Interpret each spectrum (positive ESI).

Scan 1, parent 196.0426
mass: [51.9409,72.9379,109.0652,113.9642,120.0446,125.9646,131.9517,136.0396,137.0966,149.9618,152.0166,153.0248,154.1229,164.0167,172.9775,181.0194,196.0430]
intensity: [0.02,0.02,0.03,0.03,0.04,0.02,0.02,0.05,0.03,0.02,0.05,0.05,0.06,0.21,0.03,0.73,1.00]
assignment: [null,null,"C7H9O+","C3NO2S+","C7H6NO+",null,null,"C7H6NO2+",null,null,"C7H6NOS+",null,null,"C8H6NOS+",null,"C8H7NO2S+•","C9H10NO2S+ (precursor)"]
Assignment: Ion C9H10NO2S+, likely [M+H]+ of C9H9NO2S; structure open. (p = 0.82). RT 155 s.

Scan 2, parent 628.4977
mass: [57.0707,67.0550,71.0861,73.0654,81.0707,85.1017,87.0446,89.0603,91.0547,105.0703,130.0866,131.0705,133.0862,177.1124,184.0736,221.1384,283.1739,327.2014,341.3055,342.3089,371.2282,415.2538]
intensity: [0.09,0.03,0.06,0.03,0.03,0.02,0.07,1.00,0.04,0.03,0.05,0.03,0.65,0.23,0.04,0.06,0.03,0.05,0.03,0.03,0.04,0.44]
assignment: ["C4H9+",null,"C5H11+",null,null,null,"C4H7O2+","C4H9O2+","C7H7+",null,null,null,"C6H13O3+","C8H17O4+",null,"C10H21O5+",null,"C14H31O8+",null,null,"C16H35O9+","C18H39O10+"]
Assignment: The ion is C32H70NO10+. (p = 0.99). RT 194 s.

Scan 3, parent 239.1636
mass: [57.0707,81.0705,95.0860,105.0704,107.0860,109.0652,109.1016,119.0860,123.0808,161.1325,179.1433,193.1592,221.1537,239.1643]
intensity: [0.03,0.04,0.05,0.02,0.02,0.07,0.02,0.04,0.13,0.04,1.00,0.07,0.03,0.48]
assignment: [null,"C6H9+","C7H11+",null,null,"C7H9O+",null,"C9H11+","C8H11O+",null,"C12H19O+","C13H21O+",null,"C14H23O3+ (precursor)"]
Assignment: Ion C14H23O3+, likely [M+H]+ of C14H22O3; structure open. (p = 0.99). RT 180 s.
Structure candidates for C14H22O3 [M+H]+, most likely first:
- 30% 3,4-Dimethyl-5-pentyl-2-furanpropanoic acid, CCCCCc1oc(CCC(=O)O)c(C)c1C
- 5% 2-(4-ethyl-2-oxo-3-pentylcyclopent-3-en-1-yl)acetic acid, CCCCCC1=C(CC)CC(CC(=O)O)C1=O
- 65% not listed

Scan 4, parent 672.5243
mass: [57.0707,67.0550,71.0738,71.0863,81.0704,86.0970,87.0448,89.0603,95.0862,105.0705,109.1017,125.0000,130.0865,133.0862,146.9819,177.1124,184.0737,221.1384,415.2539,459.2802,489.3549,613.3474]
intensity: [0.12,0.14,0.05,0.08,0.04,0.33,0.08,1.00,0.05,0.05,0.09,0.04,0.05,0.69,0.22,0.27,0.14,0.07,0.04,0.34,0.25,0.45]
assignment: ["C4H9+","C5H7+",null,"C5H11+","C6H9+",null,"C4H7O2+","C4H9O2+","C7H11+","C8H9+","C8H13+",null,null,"C6H13O3+",null,"C8H17O4+","C9H12O4+•","C10H21O5+",null,"C20H43O11+",null,null]
Assignment: The ion is C34H74NO11+. (p = 0.93). RT 194 s.

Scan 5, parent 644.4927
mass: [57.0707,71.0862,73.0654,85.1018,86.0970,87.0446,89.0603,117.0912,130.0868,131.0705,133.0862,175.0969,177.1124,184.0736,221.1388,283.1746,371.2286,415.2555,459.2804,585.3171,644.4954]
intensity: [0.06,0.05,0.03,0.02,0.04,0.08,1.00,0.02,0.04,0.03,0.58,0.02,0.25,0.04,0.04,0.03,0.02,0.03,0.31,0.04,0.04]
assignment: ["C4H9+","C5H11+","C4H9O+","C6H13+",null,"C4H7O2+","C4H9O2+","C6H13O2+",null,"C6H11O3+","C6H13O3+","C8H15O4+","C8H17O4+",null,"C10H21O5+",null,"C16H35O9+","C18H39O10+","C20H43O11+",null,"C32H70NO11+ (precursor)"]
Assignment: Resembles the [M+NH4]+ spectrum of Polidocanol (CCCCCCCCCCCCOCCOCCOCCOCCOCCOCCOCCOCCOCCO, m/z 600.4681); the precursor differs by +C2H4O. That gives C32H66O11 ([M+NH4]+). Treat the relationship as a lead only. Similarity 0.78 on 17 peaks. RT 186 s.

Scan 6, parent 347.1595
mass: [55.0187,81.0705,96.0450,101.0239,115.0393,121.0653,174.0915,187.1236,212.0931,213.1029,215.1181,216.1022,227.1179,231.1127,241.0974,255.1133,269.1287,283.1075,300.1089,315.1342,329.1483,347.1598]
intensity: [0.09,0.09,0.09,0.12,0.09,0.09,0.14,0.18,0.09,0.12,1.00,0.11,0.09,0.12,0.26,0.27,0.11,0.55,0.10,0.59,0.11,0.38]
assignment: ["C3H3O+","C6H9+","C5H6NO+","C4H5O3+","C5H7O3+","C8H9O+","C11H12NO+","C12H15N2+","C10H14NO4+","C13H13N2O+","C13H15N2O+","C13H14NO2+","C14H15N2O+","C13H15N2O2+","C14H13N2O2+","C15H15N2O2+","C16H17N2O2+","C16H15N2O3+",null,"C17H19N2O4+",null,"C18H23N2O5+ (precursor)"]
Assignment: The ion is C18H23N2O5+. (p = 0.99). RT 155 s.

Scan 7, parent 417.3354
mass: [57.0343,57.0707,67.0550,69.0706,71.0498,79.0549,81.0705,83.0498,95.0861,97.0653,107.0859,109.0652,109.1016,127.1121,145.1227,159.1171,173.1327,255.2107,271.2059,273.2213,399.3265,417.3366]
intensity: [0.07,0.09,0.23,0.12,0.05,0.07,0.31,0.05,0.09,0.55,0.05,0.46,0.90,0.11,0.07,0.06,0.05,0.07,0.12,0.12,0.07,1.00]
assignment: ["C3H5O+","C4H9+","C5H7+","C5H9+","C4H7O+","C6H7+","C6H9+","C5H7O+","C7H11+","C6H9O+","C8H11+","C7H9O+","C8H13+","C8H15O+","C8H17O2+","C12H15+","C13H17+","C19H27+","C19H27O+","C19H29O+","C27H43O2+","C27H45O3+ (precursor)"]
Assignment: Ion C27H45O3+, likely [M+H]+ of C27H44O3; structure open. (p = 0.97). RT 187 s.
Structure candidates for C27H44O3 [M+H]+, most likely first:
- 31% 20,22-Dihydroxycholest-4-en-3-one, CC(C)CCC(O)C(C)(O)C1CCC2C3CCC4=CC(=O)CCC4(C)C3CCC21C
- 9% CC(C(O)CCC(C)(C)O)C1CCC2C3CCC4=CC(=O)CCC4(C)C3CCC12C
- 8% CC(C)CC(O)CC(C)(O)C1CCC2C3CCC4=CC(=O)CCC4(C)C3CCC21C
- 4% stachsterol, CC(C)(O)CCCC(C)(O)C1CCC2C3CCC4=CC(=O)CCC4(C)C3CCC21C
- 48% not listed

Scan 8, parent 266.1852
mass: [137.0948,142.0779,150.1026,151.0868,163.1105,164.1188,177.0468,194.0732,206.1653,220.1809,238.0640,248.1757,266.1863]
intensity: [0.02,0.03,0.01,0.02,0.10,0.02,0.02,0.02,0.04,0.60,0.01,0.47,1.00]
assignment: [null,null,null,null,"C9H13N3+•",null,null,null,"C12H20N3+","C13H22N3+",null,"C14H22N3O+","C14H24N3O2+ (precursor)"]
Assignment: Ion C14H24N3O2+, likely [M+H]+ of C14H23N3O2; structure open. (p = 0.85). RT 148 s.

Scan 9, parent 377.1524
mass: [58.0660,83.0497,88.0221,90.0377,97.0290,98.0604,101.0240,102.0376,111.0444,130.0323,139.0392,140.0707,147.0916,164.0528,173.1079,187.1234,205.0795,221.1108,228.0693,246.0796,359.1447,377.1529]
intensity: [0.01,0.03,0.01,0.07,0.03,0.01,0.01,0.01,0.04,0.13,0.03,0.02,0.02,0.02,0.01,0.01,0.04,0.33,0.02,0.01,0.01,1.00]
assignment: ["C3H8N+","C5H7O+",null,"C3H8NS+","C5H5O2+",null,null,null,"C6H7O2+","C5H8NOS+","C7H7O3+","C7H10NO2+","C9H11N2+","C9H10NS+",null,null,"C11H13N2S+","C12H17N2S+","C10H14NO3S+",null,null,"C19H25N2O4S+ (precursor)"]
Assignment: Tentative composition C19H25N2O4S+. (p = 0.53). RT 143 s.

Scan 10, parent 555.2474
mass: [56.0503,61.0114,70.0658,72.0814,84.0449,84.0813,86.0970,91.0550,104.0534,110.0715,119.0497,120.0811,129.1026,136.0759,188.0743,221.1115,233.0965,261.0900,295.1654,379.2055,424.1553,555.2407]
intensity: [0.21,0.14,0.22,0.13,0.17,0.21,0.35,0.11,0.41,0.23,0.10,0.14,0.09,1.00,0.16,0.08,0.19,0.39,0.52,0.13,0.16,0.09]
assignment: ["C3H6N+","C2H5S+","C4H8N+","C4H10N+","C4H6NO+","C5H10N+","C5H12N+","C7H7+","C4H10NS+","C5H8N3+","C8H7O+","C8H10N+","C6H13N2O+","C8H10NO+","C8H14NO2S+","C12H17N2S+",null,"C16H11N3O+•","C15H23N2O4+","C20H31N2O3S+","C19H26N3O6S+",null]
Assignment: Ion C25H39N4O8S+, likely [M+H]+ of C25H38N4O8S; structure open. Class: Polypeptides. (p = 0.97). RT 141 s.
Structure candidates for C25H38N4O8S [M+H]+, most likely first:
- 12% CCC(C)C(NC(=O)C(Cc1ccc(O)cc1)NC(=O)C(CCC(=O)O)NC(=O)C(N)CCSC)C(=O)O (in silico)
- 7% CSCCC(N)C(=O)NC(CCC(=O)O)C(=O)NC(Cc1ccc(O)cc1)C(=O)NC(CC(C)C)C(=O)O (in silico)
- 81% not listed

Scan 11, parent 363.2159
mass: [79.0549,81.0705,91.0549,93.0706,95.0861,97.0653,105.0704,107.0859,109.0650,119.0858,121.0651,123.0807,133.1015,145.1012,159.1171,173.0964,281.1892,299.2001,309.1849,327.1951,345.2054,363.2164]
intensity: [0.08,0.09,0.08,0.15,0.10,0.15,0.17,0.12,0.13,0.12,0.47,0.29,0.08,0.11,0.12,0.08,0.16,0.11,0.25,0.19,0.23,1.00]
assignment: ["C6H7+","C6H9+","C7H7+","C7H9+","C7H11+","C6H9O+","C8H9+","C8H11+","C7H9O+","C9H11+","C8H9O+","C8H11O+","C10H13+","C11H13+","C12H15+","C12H13O+",null,null,"C21H25O2+",null,null,"C21H31O5+ (precursor)"]
Assignment: Ion C21H31O5+, likely [M+H]+ of C21H30O5; structure open. (p = 0.99). RT 154 s.
Structure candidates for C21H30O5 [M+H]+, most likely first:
- 13% Hydrocortisone, CC12CCC(=O)C=C1CCC1C2C(O)CC2(C)C1CCC2(O)C(=O)CO
- 7% 6-Hydroxycorticosterone, CC12CCC(=O)C=C1C(O)CC1C2C(O)CC2(C)C(C(=O)CO)CCC12
- 6% CC12CCC(=O)C=C1CCC1C2C(O)CC2(C=O)C(C(O)CO)CCC12
- 5% CC12CCC(=O)C=C1CCC1C2C(O)CC2(C)C(C(=O)C(O)O)CCC12
- 69% not listed

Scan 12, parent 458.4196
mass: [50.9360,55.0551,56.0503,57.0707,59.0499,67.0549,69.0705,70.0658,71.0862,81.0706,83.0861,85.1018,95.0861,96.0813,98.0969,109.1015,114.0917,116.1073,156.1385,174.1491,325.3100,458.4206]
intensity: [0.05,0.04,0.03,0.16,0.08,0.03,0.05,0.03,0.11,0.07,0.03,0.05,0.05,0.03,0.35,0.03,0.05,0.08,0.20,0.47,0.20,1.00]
assignment: [null,"C4H7+","C3H6N+","C4H9+","C3H7O+","C5H7+","C5H9+","C4H8N+","C5H11+","C6H9+","C6H11+","C6H13+","C7H11+","C6H10N+","C6H12N+","C8H13+","C6H12NO+","C6H14NO+","C9H18NO+","C9H20NO2+","C21H41O2+","C27H56NO4+ (precursor)"]
Assignment: The ion is C27H56NO4+. Class: Fatty Acyls. (p = 0.97). RT 190 s.

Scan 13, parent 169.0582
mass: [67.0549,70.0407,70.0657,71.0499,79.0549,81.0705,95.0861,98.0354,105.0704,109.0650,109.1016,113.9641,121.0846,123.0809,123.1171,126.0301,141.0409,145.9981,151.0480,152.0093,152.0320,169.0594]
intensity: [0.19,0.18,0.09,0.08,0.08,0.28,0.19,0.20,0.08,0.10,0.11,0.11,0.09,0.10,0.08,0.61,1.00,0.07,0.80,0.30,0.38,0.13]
assignment: ["C5H7+",null,"C4H8N+","C4H7O+",null,null,null,null,null,null,null,null,null,null,null,null,null,null,"C5H8N2NaO2+",null,"C5H7NNaO3+","C5H10N2NaO3+ (precursor)"]
Assignment: Ion C5H10N2NaO3+, likely [M+Na]+ of C5H10N2O3; structure open. (p = 0.97). RT 28 s.
Structure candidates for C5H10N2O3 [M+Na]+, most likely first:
- 43% Glutamine, NC(=O)CCC(N)C(=O)O
- 57% not listed

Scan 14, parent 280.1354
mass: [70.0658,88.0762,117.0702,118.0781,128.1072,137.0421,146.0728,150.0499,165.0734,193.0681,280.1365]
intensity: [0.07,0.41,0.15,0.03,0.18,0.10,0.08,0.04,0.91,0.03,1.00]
assignment: ["C4H8N+","C4H10NO+","C9H9+",null,"C7H14NO+","C8H9S+",null,null,"C10H13S+","C11H13OS+","C15H22NO2S+ (precursor)"]
Assignment: C15H21NO2S, seen as [M+H]+. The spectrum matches 2-Methyl-4'-(methylthio)-2-morpholinopropiophenone, CSc1ccc(C(=O)C(C)(C)N2CCOCC2)cc1 (MSI level 2). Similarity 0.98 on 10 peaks. RT 148 s.

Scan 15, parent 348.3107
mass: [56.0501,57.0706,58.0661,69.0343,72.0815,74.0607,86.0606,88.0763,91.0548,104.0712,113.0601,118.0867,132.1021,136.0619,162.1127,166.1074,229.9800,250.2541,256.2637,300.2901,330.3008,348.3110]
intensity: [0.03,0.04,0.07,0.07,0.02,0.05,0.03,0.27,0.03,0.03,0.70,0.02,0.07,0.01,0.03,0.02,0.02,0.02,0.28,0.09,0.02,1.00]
assignment: ["C3H6N+","C4H9+","C3H8N+","C4H5O+",null,"C3H8NO+","C4H8NO+","C4H10NO+",null,"C4H10NO2+","C6H9O2+",null,"C6H14NO2+",null,null,null,null,null,"C16H34NO+","C18H38NO2+",null,"C19H42NO4+ (precursor)"]
Assignment: Tentative composition C19H42NO4+. (p = 0.89). RT 167 s.

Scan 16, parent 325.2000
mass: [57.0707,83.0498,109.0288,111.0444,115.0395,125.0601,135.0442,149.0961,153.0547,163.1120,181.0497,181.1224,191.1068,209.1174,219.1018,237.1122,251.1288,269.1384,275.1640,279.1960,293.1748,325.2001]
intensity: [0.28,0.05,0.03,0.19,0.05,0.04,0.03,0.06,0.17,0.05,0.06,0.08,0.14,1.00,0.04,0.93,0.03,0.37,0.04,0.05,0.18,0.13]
assignment: ["C4H9+","C5H7O+",null,"C6H7O2+","C5H7O3+","C7H9O2+",null,"C10H13O+","C8H9O3+","C11H15O+","C9H9O4+","C11H17O2+","C12H15O2+","C12H17O3+",null,"C13H17O4+",null,"C14H21O5+",null,"C17H27O3+","C17H25O4+","C18H29O5+ (precursor)"]
Assignment: Tentative composition C18H29O5+. (p = 0.84). RT 178 s.

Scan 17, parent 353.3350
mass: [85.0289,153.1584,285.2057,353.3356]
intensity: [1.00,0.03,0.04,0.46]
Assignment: Unassigned. RT 164 s.

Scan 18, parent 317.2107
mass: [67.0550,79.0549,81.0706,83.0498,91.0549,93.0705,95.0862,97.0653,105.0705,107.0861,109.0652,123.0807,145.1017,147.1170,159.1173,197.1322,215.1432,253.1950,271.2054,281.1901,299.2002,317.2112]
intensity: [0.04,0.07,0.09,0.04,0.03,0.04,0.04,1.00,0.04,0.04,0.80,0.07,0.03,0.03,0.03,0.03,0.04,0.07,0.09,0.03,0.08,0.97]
assignment: [null,"C6H7+","C6H9+","C5H7O+","C7H7+","C7H9+","C7H11+","C6H9O+","C8H9+","C8H11+","C7H9O+","C8H11O+","C11H13+","C11H15+","C12H15+",null,"C15H19O+",null,null,"C20H25O+",null,"C20H29O3+ (precursor)"]
Assignment: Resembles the [M+H]+ spectrum of progesterone (CC(=O)C1CCC2C3CCC4=CC(=O)CCC4(C)C3CCC12C, m/z 315.2319); the precursor differs by +O -CH2. Ion C20H29O3+, neutral C20H28O3. Treat the relationship as a lead only. RT 166 s.

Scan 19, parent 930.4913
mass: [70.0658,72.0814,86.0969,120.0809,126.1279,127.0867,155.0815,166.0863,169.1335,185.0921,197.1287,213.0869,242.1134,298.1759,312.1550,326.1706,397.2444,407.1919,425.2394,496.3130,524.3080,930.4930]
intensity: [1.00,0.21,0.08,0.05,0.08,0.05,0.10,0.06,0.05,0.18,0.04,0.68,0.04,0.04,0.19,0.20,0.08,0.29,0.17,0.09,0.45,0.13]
assignment: ["C4H8N+","C4H10N+","C5H12N+","C8H10N+","C8H16N+","C6H11N2O+","C7H11N2O2+","C9H12NO2+","C9H17N2O+","C8H13N2O3+","C10H17N2O2+",null,null,null,"C10H18N9O3+","C11H20N9O3+",null,null,null,null,null,"C44H68N9O13+ (precursor)"]
Assignment: Ion C44H68N9O13+, likely [M+H]+ of C44H67N9O13; structure open. (p = 0.93). RT 144 s.

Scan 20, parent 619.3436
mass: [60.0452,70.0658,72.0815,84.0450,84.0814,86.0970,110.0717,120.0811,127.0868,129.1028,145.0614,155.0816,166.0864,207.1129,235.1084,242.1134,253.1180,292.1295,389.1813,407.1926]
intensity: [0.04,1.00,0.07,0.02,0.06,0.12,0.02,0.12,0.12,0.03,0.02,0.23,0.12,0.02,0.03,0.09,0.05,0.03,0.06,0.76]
assignment: ["C2H6NO+","C4H8N+","C4H10N+",null,"C5H10N+","C5H12N+",null,"C8H10N+","C6H11N2O+",null,null,"C7H11N2O2+","C9H12NO2+",null,null,null,null,null,null,"C19H27N4O6+"]
Assignment: Ion C30H47N6O8+, likely [M+H]+ of C30H46N6O8; structure open. (p = 0.97). RT 140 s.

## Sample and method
Source: Mus musculus
Acquired on: Q Exactive Plus
Material: plasma
Health: influenza
Extract: methanol-water then dichloromethane-methanol
Method: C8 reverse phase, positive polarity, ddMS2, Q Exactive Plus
Treatment: influenza A virus infection
Latitude and longitude as deposited: 35.19 N, 97.44 W
Data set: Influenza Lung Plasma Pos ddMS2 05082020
